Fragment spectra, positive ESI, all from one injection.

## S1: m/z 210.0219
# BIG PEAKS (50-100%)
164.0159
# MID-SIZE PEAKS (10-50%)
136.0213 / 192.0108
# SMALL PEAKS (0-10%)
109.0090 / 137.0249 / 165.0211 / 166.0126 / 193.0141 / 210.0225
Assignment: C9H8NO3S+; most likely C9H7NO3S as [M+H]+. No structure assigned. tR 2.3 min.
Possible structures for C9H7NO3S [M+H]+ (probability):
- 2-(2-oxo-1,3-benzothiazol-3-yl)acetic acid, O=C(O)Cn1c(=O)sc2ccccc21 (17%)
- 2-(2-thiophen-2-yl-1,3-oxazol-4-yl)acetic acid, O=C(O)Cc1coc(-c2cccs2)n1 (9%)
- none of these (74%)
Peaks:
- m/z 136.0213 C7H6NS+ (C2H2O3 lost)
- m/z 164.0159 C8H6NOS+ (CH2O2 lost)
- m/z 192.0108 C9H6NO2S+ (H2O lost)
- m/z 210.0225 C9H8NO3S+ precursor

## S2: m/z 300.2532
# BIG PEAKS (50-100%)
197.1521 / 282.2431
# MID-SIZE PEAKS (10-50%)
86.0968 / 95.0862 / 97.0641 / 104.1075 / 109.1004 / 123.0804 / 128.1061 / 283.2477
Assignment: Ion formula C17H34NO3+; adduct and structure open. tR 4.6 min.
Peaks:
- m/z 86.0968 C5H12N+
- m/z 95.0862 C7H11+
- m/z 97.0641 C6H9O+
- m/z 104.1075 C5H14NO+ (C12H20O2 lost)
- m/z 109.1004 C8H13+ (C9H21NO3 lost)
- m/z 128.1061 C7H14NO+ (C10H20O2 lost)
- m/z 197.1521 C12H21O2+ (C5H13NO lost)
- m/z 282.2431 C17H32NO2+ (H2O lost)

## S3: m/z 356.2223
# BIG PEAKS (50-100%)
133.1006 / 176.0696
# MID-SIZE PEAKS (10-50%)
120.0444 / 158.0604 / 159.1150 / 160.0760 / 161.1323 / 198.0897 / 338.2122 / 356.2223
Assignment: Ion formula probably C22H30NO3+. tR 4.7 min.
Peaks:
- m/z 120.0444 C7H6NO+
- m/z 133.1006 C10H13+
- m/z 158.0604 C10H8NO+ (C12H22O2 lost)
- m/z 160.0760 C10H10NO+ (C12H20O2 lost)
- m/z 161.1323 C12H17+ (C10H13NO3 lost)
- m/z 176.0696 C10H10NO2+ (C12H20O lost)
- m/z 198.0897 C13H12NO+ (C9H18O2 lost)
- m/z 338.2122 C22H28NO2+ (H2O lost)
- m/z 356.2223 C22H30NO3+ precursor

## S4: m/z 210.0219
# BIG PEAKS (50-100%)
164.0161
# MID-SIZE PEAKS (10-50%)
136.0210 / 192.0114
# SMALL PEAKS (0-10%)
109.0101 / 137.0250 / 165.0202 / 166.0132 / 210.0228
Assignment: C9H8NO3S+; most likely C9H7NO3S as [M+H]+. No structure assigned. tR 2.4 min.
Possible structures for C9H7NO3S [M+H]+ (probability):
- 2-(2-oxo-1,3-benzothiazol-3-yl)acetic acid, O=C(O)Cn1c(=O)sc2ccccc21 (17%)
- 2-(2-thiophen-2-yl-1,3-oxazol-4-yl)acetic acid, O=C(O)Cc1coc(-c2cccs2)n1 (9%)
- none of these (74%)
Peaks:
- m/z 109.0101 C6H5S+ (C3H3NO3 lost)
- m/z 136.0210 C7H6NS+ (C2H2O3 lost)
- m/z 164.0161 C8H6NOS+ (CH2O2 lost)
- m/z 192.0114 C9H6NO2S+ (H2O lost)
- m/z 210.0228 C9H8NO3S+ precursor

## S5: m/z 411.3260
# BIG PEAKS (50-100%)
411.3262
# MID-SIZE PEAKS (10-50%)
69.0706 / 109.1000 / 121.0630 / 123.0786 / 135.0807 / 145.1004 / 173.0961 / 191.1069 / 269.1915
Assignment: Ion formula probably C28H43O2+. tR 6.5 min.
Peaks:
- m/z 69.0706 C5H9+
- m/z 109.1000 C8H13+
- m/z 135.0807 C9H11O+
- m/z 145.1004 C11H13+
- m/z 173.0961 C12H13O+
- m/z 191.1069 C12H15O2+
- m/z 269.1915 C19H25O+ (C9H18O lost)
- m/z 411.3262 C28H43O2+ precursor

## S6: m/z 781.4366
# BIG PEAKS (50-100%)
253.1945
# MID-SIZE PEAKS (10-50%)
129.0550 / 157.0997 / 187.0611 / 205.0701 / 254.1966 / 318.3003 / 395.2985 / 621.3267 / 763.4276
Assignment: C41H65O14+; most likely C41H64O14 as [M+H]+. No structure assigned. tR 4.5 min.
Peaks:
- m/z 129.0550 C6H9O3+
- m/z 157.0997 C12H13+
- m/z 187.0611 C8H11O5+
- m/z 205.0701 C8H13O6+
- m/z 253.1945 C19H25+
- m/z 395.2985 C20H43O7+
- m/z 621.3267 C33H49O11+ (C8H16O3 lost)
- m/z 763.4276 C41H63O13+ (H2O lost)

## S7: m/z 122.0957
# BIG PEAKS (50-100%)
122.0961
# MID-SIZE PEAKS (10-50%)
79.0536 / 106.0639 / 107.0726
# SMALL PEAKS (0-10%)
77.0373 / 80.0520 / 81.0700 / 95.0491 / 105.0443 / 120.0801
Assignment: Ion formula C8H12N+; adduct and structure open. tR 6.4 min.
Peaks:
- m/z 77.0373 C6H5+ (C2H7N lost)
- m/z 79.0536 C6H7+ (C2H5N lost)
- m/z 81.0700 C6H9+ (C2H3N lost)
- m/z 106.0639 C7H8N+ (CH4 lost)
- m/z 122.0961 C8H12N+ precursor

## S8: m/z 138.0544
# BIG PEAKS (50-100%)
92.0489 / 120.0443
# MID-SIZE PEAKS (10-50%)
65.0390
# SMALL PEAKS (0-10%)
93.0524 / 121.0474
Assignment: [M+H]+ of 2-Aminobenzoic acid (C7H7NO2); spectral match. Nc1ccccc1C(=O)O The isomer 2-Pyridylacetic acid (O=C(O)Cc1ccccn1) fits about as well. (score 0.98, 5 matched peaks). tR 1.9 min.
Peaks:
- m/z 65.0390 C5H5+ (C2H3NO2 lost)
- m/z 92.0489 C6H6N+ (CH2O2 lost)
- m/z 120.0443 C7H6NO+ (H2O lost)

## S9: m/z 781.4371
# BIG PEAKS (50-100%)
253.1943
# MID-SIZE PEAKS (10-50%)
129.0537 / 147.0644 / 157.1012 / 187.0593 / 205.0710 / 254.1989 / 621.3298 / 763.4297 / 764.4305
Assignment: C41H65O14+; most likely C41H64O14 as [M+H]+. No structure assigned. tR 4.1 min.
Peaks:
- m/z 129.0537 C6H9O3+
- m/z 147.0644 C6H11O4+
- m/z 157.1012 C12H13+
- m/z 187.0593 C8H11O5+
- m/z 205.0710 C8H13O6+
- m/z 253.1943 C19H25+
- m/z 621.3298 C33H49O11+ (C8H16O3 lost)
- m/z 763.4297 C41H63O13+ (H2O lost)

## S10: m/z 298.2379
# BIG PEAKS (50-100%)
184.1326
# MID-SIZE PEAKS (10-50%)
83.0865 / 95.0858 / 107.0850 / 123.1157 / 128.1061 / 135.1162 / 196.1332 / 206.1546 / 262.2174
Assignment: Ion formula C17H32NO3+; adduct and structure open. tR 4.5 min.
Peaks:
- m/z 83.0865 C6H11+
- m/z 95.0858 C7H11+
- m/z 107.0850 C8H11+ (C9H21NO3 lost)
- m/z 123.1157 C9H15+ (C8H17NO3 lost)
- m/z 128.1061 C7H14NO+ (C10H18O2 lost)
- m/z 135.1162 C10H15+ (C7H17NO3 lost)
- m/z 184.1326 C10H18NO2+ (C7H14O lost)
- m/z 196.1332 C11H18NO2+ (C6H14O lost)
- m/z 262.2174 C17H28NO+ (2 H2O lost)

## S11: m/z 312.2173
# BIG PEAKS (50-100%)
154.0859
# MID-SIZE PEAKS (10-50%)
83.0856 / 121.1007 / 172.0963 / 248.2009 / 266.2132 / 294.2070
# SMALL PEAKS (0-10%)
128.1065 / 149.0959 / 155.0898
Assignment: Ion formula C17H30NO4+; adduct and structure open. tR 4.0 min.
Peaks:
- m/z 83.0856 C6H11+
- m/z 121.1007 C9H13+ (C8H17NO4 lost)
- m/z 128.1065 C7H14NO+ (C10H16O3 lost)
- m/z 149.0959 C10H13O+ (C7H17NO3 lost)
- m/z 154.0859 C8H12NO2+ (C9H18O2 lost)
- m/z 172.0963 C8H14NO3+ (C9H16O lost)
- m/z 248.2009 C16H26NO+ (CH2O2 + H2O lost)
- m/z 294.2070 C17H28NO3+ (H2O lost)

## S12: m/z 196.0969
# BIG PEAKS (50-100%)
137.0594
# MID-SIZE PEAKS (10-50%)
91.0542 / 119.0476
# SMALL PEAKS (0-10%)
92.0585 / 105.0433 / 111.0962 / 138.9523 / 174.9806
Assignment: Ion formula C10H14NO3+; adduct and structure open. tR 1.0 min.
Peaks:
- m/z 91.0542 C7H7+ (C3H7NO3 lost)
- m/z 119.0476 C8H7O+ (C2H7NO2 lost)
- m/z 137.0594 C8H9O2+ (C2H5NO lost)

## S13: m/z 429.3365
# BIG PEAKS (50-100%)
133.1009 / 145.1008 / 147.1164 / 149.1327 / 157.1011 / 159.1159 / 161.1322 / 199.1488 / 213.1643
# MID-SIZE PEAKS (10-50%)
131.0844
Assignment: C28H45O3+; most likely C28H44O3 as [M+H]+. No structure assigned. Likely class: Steroids and steroid derivatives. tR 6.1 min.
Peaks:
- m/z 131.0844 C10H11+
- m/z 133.1009 C10H13+
- m/z 145.1008 C11H13+
- m/z 147.1164 C11H15+
- m/z 149.1327 C11H17+
- m/z 157.1011 C12H13+
- m/z 159.1159 C12H15+
- m/z 161.1322 C12H17+
- m/z 199.1488 C15H19+
- m/z 213.1643 C16H21+

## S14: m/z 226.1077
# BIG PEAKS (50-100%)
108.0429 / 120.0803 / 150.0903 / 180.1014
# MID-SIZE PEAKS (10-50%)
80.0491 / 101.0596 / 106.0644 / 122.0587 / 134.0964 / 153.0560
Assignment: C11H16NO4+; most likely C11H15NO4 as [M+H]+. No structure assigned. tR 2.7 min.
Peaks:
- m/z 80.0491 C5H6N+ (C6H10O4 lost)
- m/z 101.0596 C5H9O2+ (C6H7NO2 lost)
- m/z 106.0644 C7H8N+ (C4H8O4 lost)
- m/z 108.0429 C6H6NO+ (C5H10O3 lost)
- m/z 120.0803 C8H10N+ (C3H6O4 lost)
- m/z 122.0587 C7H8NO+ (C4H8O3 lost)
- m/z 134.0964 C9H12N+ (C2H4O4 lost)
- m/z 150.0903 C9H12NO+ (C2H4O3 lost)
- m/z 180.1014 C10H14NO2+ (CH2O2 lost)

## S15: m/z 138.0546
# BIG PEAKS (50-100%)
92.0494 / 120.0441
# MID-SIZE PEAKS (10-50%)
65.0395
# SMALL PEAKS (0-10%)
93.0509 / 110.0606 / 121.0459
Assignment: [M+H]+ of 2-Aminobenzoic acid (C7H7NO2); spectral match. Nc1ccccc1C(=O)O Alternative with the same formula: 2-Pyridylacetic acid (O=C(O)Cc1ccccn1). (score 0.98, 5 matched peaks). tR 1.9 min.
Peaks:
- m/z 65.0395 C5H5+ (C2H3NO2 lost)
- m/z 92.0494 C6H6N+ (CH2O2 lost)
- m/z 120.0441 C7H6NO+ (H2O lost)

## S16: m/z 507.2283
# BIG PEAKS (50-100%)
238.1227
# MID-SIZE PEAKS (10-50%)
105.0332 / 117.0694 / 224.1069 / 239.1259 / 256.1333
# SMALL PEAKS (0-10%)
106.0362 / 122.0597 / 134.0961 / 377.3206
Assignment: [M+H]+, C32H30N2O4, O=C(NC(COC(=O)C(Cc1ccccc1)NC(=O)c1ccccc1)Cc1ccccc1)c1ccccc1, Asperphenamate [level 2] A positional isomer or stereoisomer could give the same spectrum. tR 4.9 min.
Peaks:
- m/z 105.0332 C7H5O+ benzoyl
- m/z 117.0694 C9H9+
- m/z 122.0597 C7H8NO+
- m/z 134.0961 C9H12N+
- m/z 224.1069 C15H14NO+
- m/z 238.1227 C16H16NO+
- m/z 256.1333 C16H18NO2+

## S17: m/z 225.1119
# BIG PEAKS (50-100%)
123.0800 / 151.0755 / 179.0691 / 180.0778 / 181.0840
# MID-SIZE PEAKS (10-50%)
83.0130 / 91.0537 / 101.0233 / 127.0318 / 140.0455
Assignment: C12H17O4+; most likely C12H16O4 as [M+H]+. No structure assigned. tR 3.0 min.
Possible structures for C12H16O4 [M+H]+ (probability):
- Cc1c(O)cc(C=CC(C)C(C)O)oc1=O (in silico) (14%)
- none of these (86%)
Peaks:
- m/z 83.0130 C4H3O2+ (C8H14O2 lost)
- m/z 91.0537 C7H7+ (C5H10O4 lost)
- m/z 101.0233 C4H5O3+ (C8H12O lost)
- m/z 151.0755 C9H11O2+ (C3H6O2 lost)
- m/z 179.0691 C10H11O3+ (C2H6O lost)
- m/z 181.0840 C10H13O3+ (C2H4O lost)

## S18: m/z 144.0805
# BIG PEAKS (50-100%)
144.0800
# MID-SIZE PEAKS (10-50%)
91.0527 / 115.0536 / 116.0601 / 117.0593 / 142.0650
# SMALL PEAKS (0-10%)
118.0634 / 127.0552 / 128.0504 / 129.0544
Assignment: Ion formula C10H10N+; adduct and structure open. May be an in-source fragment. tR 3.1 min.
Peaks:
- m/z 91.0527 C7H7+ (C3H3N lost)
- m/z 115.0536 C9H7+ (CH3N lost)
- m/z 127.0552 C10H7+ (NH3 lost)
- m/z 128.0504 C9H6N+ (CH4 lost)
- m/z 144.0800 C10H10N+ precursor

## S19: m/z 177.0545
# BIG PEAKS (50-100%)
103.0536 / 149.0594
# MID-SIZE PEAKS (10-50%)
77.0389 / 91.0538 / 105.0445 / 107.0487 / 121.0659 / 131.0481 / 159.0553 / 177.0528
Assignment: Ion formula C10H9O3+; adduct and structure open. tR 2.7 min.
Peaks:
- m/z 77.0389 C6H5+ (C4H4O3 lost)
- m/z 91.0538 C7H7+ (C3H2O3 lost)
- m/z 103.0536 C8H7+ (C2H2O3 lost)
- m/z 107.0487 C7H7O+ (C3H2O2 lost)
- m/z 131.0481 C9H7O+ (CH2O2 lost)
- m/z 149.0594 C9H9O2+ (CO lost)
- m/z 177.0528 C10H9O3+ precursor

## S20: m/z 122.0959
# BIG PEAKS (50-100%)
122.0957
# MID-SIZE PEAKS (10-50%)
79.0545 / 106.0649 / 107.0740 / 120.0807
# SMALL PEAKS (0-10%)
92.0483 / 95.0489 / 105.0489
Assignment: C8H12N+; most likely C8H11N as [M+H]+. No structure assigned. tR 6.2 min.
Possible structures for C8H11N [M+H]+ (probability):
- 2,4,6-Trimethylpyridine, Cc1cc(C)nc(C)c1 (38%)
- 2,3,6-trimethylpyridine, Cc1ccc(C)c(C)n1 (4%)
- none of these (58%)
Peaks:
- m/z 79.0545 C6H7+ (C2H5N lost)
- m/z 92.0483 C6H6N+ (C2H6 lost)
- m/z 106.0649 C7H8N+ (CH4 lost)
- m/z 122.0957 C8H12N+ precursor

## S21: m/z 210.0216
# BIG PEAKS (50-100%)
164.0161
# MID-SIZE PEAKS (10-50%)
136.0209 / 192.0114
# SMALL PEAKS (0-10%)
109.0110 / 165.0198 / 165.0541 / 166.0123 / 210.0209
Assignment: C9H8NO3S+; most likely C9H7NO3S as [M+H]+. No structure assigned. tR 2.4 min.
Possible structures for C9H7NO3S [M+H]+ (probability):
- 2-(2-oxo-1,3-benzothiazol-3-yl)acetic acid, O=C(O)Cn1c(=O)sc2ccccc21 (17%)
- 2-(2-thiophen-2-yl-1,3-oxazol-4-yl)acetic acid, O=C(O)Cc1coc(-c2cccs2)n1 (9%)
- none of these (74%)
Peaks:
- m/z 109.0110 C6H5S+ (C3H3NO3 lost)
- m/z 136.0209 C7H6NS+ (C2H2O3 lost)
- m/z 164.0161 C8H6NOS+ (CH2O2 lost)
- m/z 192.0114 C9H6NO2S+ (H2O lost)
- m/z 210.0209 C9H8NO3S+ precursor

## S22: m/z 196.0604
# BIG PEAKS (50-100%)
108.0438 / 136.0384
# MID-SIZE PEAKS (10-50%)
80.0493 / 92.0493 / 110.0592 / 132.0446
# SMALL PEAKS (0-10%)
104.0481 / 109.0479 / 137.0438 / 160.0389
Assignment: C9H10NO4+; most likely C9H9NO4 as [M+H]+. No structure assigned. tR 1.5 min.
Peaks:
- m/z 80.0493 C5H6N+ (C4H4O4 lost)
- m/z 92.0493 C6H6N+ (C3H4O4 lost)
- m/z 104.0481 C7H6N+ (C2H4O4 lost)
- m/z 108.0438 C6H6NO+ (C3H4O3 lost)
- m/z 110.0592 C6H8NO+ (C3H2O3 lost)
- m/z 132.0446 C8H6NO+ (CH2O2 + H2O lost)
- m/z 136.0384 C7H6NO2+ (C2H4O2 lost)
- m/z 160.0389 C9H6NO2+ (2 H2O lost)

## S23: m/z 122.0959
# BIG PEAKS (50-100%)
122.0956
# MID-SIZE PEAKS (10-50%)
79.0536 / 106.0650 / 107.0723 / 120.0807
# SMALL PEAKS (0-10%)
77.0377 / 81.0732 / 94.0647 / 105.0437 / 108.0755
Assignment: Ion formula C8H12N+; adduct and structure open. tR 6.4 min.
Peaks:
- m/z 77.0377 C6H5+ (C2H7N lost)
- m/z 79.0536 C6H7+ (C2H5N lost)
- m/z 94.0647 C6H8N+ (C2H4 lost)
- m/z 106.0650 C7H8N+ (CH4 lost)
- m/z 122.0956 C8H12N+ precursor

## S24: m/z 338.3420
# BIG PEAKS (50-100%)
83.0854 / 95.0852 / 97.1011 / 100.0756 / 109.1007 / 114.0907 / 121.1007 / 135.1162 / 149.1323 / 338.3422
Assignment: Ion formula C22H44NO+; adduct and structure open. Likely class: Fatty Acyls. tR 6.9 min.
Peaks:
- m/z 83.0854 C6H11+
- m/z 95.0852 C7H11+
- m/z 97.1011 C7H13+
- m/z 100.0756 C5H10NO+
- m/z 109.1007 C8H13+
- m/z 114.0907 C6H12NO+
- m/z 121.1007 C9H13+
- m/z 135.1162 C10H15+
- m/z 149.1323 C11H17+ (C11H27NO lost)
- m/z 338.3422 C22H44NO+ precursor

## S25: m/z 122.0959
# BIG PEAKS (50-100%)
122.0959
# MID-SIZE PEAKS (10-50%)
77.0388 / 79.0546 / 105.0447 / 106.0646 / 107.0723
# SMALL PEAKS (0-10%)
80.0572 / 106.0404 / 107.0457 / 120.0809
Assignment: C8H12N+; most likely C8H11N as [M+H]+. No structure assigned. tR 6.5 min.
Possible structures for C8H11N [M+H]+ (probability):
- 2,4,6-Trimethylpyridine, Cc1cc(C)nc(C)c1 (38%)
- 2,3,6-trimethylpyridine, Cc1ccc(C)c(C)n1 (4%)
- none of these (58%)
Peaks:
- m/z 77.0388 C6H5+ (C2H7N lost)
- m/z 79.0546 C6H7+ (C2H5N lost)
- m/z 106.0646 C7H8N+ (CH4 lost)
- m/z 122.0959 C8H12N+ precursor

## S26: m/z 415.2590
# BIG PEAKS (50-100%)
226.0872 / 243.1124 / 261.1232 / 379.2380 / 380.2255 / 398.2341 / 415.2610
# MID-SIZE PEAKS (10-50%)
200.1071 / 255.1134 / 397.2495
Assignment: Ion formula C24H35N2O4+; adduct and structure open. tR 4.7 min.
Peaks:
- m/z 200.1071 C13H14NO+
- m/z 226.0872 C14H12NO2+ (C10H23NO2 lost)
- m/z 243.1124 C14H15N2O2+ (C10H20O2 lost)
- m/z 255.1134 C15H15N2O2+ (C9H20O2 lost)
- m/z 261.1232 C14H17N2O3+ (C10H18O lost)
- m/z 379.2380 C24H31N2O2+ (2 H2O lost)
- m/z 397.2495 C24H33N2O3+ (H2O lost)
- m/z 398.2341 C24H32NO4+ (NH3 lost)
- m/z 415.2610 C24H35N2O4+ precursor

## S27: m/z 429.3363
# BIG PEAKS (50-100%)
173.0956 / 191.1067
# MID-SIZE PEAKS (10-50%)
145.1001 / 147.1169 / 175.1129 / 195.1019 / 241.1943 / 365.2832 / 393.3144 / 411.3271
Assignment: Ion formula C28H45O3+; adduct and structure open. tR 6.1 min.
Peaks:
- m/z 145.1001 C11H13+
- m/z 147.1169 C11H15+
- m/z 173.0956 C12H13O+
- m/z 191.1067 C12H15O2+
- m/z 195.1019 C11H15O3+
- m/z 241.1943 C18H25+ (C10H20O3 lost)
- m/z 365.2832 C26H37O+ (C2H8O2 lost)
- m/z 393.3144 C28H41O+ (2 H2O lost)
- m/z 411.3271 C28H43O2+ (H2O lost)

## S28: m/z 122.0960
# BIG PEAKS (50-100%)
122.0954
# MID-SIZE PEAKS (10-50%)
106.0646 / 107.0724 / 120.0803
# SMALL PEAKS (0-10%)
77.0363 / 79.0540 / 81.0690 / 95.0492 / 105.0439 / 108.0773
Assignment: Ion formula C8H12N+; adduct and structure open. tR 6.5 min.
Peaks:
- m/z 79.0540 C6H7+ (C2H5N lost)
- m/z 81.0690 C6H9+ (C2H3N lost)
- m/z 106.0646 C7H8N+ (CH4 lost)
- m/z 122.0954 C8H12N+ precursor

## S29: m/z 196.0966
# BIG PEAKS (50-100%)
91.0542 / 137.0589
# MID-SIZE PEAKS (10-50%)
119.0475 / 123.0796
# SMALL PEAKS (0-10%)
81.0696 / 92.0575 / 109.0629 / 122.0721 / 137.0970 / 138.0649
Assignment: Ion formula C10H14NO3+; adduct and structure open. Likely class: Phenols. tR 1.0 min.
Peaks:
- m/z 81.0696 C6H9+ (C4H5NO3 lost)
- m/z 91.0542 C7H7+ (C3H7NO3 lost)
- m/z 137.0589 C8H9O2+ (C2H5NO lost)
- m/z 137.0970 C9H13O+ (CHNO2 lost)

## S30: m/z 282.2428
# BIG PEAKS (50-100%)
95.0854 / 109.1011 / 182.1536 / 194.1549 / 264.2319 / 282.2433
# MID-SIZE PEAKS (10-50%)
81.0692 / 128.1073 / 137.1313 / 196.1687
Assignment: Ion formula C17H32NO2+; adduct and structure open. tR 5.2 min.
Peaks:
- m/z 81.0692 C6H9+
- m/z 95.0854 C7H11+ (C10H21NO2 lost)
- m/z 109.1011 C8H13+ (C9H19NO2 lost)
- m/z 128.1073 C7H14NO+ (C10H18O lost)
- m/z 137.1313 C10H17+ (C7H15NO2 lost)
- m/z 182.1536 C11H20NO+ (C6H12O lost)
- m/z 194.1549 C12H20NO+ (C5H12O lost)
- m/z 196.1687 C12H22NO+ (C5H10O lost)
- m/z 264.2319 C17H30NO+ (H2O lost)
- m/z 282.2433 C17H32NO2+ precursor

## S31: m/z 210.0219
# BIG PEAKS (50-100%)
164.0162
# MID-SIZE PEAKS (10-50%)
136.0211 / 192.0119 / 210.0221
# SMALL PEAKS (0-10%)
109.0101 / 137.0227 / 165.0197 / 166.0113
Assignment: C9H8NO3S+; most likely C9H7NO3S as [M+H]+. No structure assigned. tR 2.3 min.
Possible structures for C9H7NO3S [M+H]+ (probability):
- 2-(2-oxo-1,3-benzothiazol-3-yl)acetic acid, O=C(O)Cn1c(=O)sc2ccccc21 (17%)
- 2-(2-thiophen-2-yl-1,3-oxazol-4-yl)acetic acid, O=C(O)Cc1coc(-c2cccs2)n1 (9%)
- none of these (74%)
Peaks:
- m/z 109.0101 C6H5S+ (C3H3NO3 lost)
- m/z 136.0211 C7H6NS+ (C2H2O3 lost)
- m/z 164.0162 C8H6NOS+ (CH2O2 lost)
- m/z 192.0119 C9H6NO2S+ (H2O lost)
- m/z 210.0221 C9H8NO3S+ precursor

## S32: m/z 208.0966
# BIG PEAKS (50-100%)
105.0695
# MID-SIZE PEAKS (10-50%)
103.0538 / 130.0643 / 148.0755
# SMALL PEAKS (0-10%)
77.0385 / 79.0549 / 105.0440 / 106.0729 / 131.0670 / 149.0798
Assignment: C11H14NO3+; most likely C11H13NO3 as [M+H]+. No structure assigned. tR 2.9 min.
Possible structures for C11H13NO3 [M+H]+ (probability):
- methyl 2-oxo-2-(2-phenylethylamino)acetate, COC(=O)C(=O)NCCc1ccccc1 (22%)
- 3-oxo-3-(2-phenylethylamino)propanoic acid, O=C(O)CC(=O)NCCc1ccccc1 (in silico) (14%)
- none of these (64%)
Peaks:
- m/z 79.0549 C6H7+ (C5H7NO3 lost)
- m/z 103.0538 C8H7+ (C3H7NO3 lost)
- m/z 105.0695 C8H9+ (C3H5NO3 lost)
- m/z 130.0643 C9H8N+ (C2H6O3 lost)
- m/z 148.0755 C9H10NO+ (C2H4O2 lost)

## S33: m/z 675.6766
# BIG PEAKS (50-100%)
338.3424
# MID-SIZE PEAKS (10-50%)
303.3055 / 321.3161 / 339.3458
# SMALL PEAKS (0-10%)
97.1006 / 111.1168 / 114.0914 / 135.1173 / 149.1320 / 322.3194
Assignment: Ion formula C44H87N2O2+; adduct and structure open. tR 6.8 min.
Peaks:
- m/z 97.1006 C7H13+
- m/z 111.1168 C8H15+
- m/z 114.0914 C6H12NO+
- m/z 135.1173 C10H15+
- m/z 149.1320 C11H17+
- m/z 303.3055 C22H39+
- m/z 321.3161 C22H41O+
- m/z 338.3424 C22H44NO+

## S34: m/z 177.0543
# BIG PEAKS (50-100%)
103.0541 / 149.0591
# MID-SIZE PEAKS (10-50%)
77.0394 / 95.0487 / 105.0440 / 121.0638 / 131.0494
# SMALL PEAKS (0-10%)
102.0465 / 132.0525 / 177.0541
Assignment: Ion formula C10H9O3+; adduct and structure open. tR 2.7 min.
Peaks:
- m/z 77.0394 C6H5+ (C4H4O3 lost)
- m/z 95.0487 C6H7O+ (C4H2O2 lost)
- m/z 103.0541 C8H7+ (C2H2O3 lost)
- m/z 121.0638 C8H9O+ (C2O2 lost)
- m/z 131.0494 C9H7O+ (CH2O2 lost)
- m/z 149.0591 C9H9O2+ (CO lost)
- m/z 177.0541 C10H9O3+ precursor

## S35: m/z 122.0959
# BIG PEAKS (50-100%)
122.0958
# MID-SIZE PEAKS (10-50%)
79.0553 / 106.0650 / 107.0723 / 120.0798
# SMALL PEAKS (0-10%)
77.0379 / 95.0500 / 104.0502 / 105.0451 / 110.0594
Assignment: Ion formula C8H12N+; adduct and structure open. tR 6.2 min.
Peaks:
- m/z 77.0379 C6H5+ (C2H7N lost)
- m/z 79.0553 C6H7+ (C2H5N lost)
- m/z 106.0650 C7H8N+ (CH4 lost)
- m/z 122.0958 C8H12N+ precursor

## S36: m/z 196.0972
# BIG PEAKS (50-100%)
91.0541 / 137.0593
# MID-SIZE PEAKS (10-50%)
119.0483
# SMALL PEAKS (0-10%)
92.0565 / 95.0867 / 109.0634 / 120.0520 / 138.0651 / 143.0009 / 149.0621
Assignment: Ion formula C10H14NO3+; adduct and structure open. Likely class: Phenols. tR 1.1 min.
Peaks:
- m/z 91.0541 C7H7+ (C3H7NO3 lost)
- m/z 109.0634 C7H9O+ (C3H5NO2 lost)
- m/z 119.0483 C8H7O+ (C2H7NO2 lost)
- m/z 137.0593 C8H9O2+ (C2H5NO lost)

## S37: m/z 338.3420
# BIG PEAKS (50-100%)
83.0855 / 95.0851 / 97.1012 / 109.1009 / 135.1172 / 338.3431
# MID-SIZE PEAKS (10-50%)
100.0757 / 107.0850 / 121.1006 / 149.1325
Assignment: Ion formula C22H44NO+; adduct and structure open. tR 6.9 min.
Peaks:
- m/z 83.0855 C6H11+
- m/z 95.0851 C7H11+
- m/z 97.1012 C7H13+
- m/z 100.0757 C5H10NO+
- m/z 107.0850 C8H11+
- m/z 109.1009 C8H13+
- m/z 121.1006 C9H13+
- m/z 135.1172 C10H15+
- m/z 149.1325 C11H17+ (C11H27NO lost)
- m/z 338.3431 C22H44NO+ precursor

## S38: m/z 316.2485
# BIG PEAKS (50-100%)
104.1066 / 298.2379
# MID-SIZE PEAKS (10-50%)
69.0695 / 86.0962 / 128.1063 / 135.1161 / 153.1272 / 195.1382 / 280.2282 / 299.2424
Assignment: Ion formula C17H34NO4+; adduct and structure open. tR 3.5 min.
Peaks:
- m/z 69.0695 C5H9+
- m/z 86.0962 C5H12N+
- m/z 104.1066 C5H14NO+
- m/z 128.1063 C7H14NO+ (C10H20O3 lost)
- m/z 135.1161 C10H15+ (C7H19NO4 lost)
- m/z 153.1272 C10H17O+ (C7H17NO3 lost)
- m/z 280.2282 C17H30NO2+ (2 H2O lost)
- m/z 298.2379 C17H32NO3+ (H2O lost)

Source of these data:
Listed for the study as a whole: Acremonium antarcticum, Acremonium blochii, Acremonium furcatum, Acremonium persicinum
Acquired on: impact HD
Preparation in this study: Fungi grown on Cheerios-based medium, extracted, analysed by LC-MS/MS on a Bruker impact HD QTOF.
Sample metadata: method: LC-MS/MS, Bruker impact HD; medium: Cheerios-based medium
Title: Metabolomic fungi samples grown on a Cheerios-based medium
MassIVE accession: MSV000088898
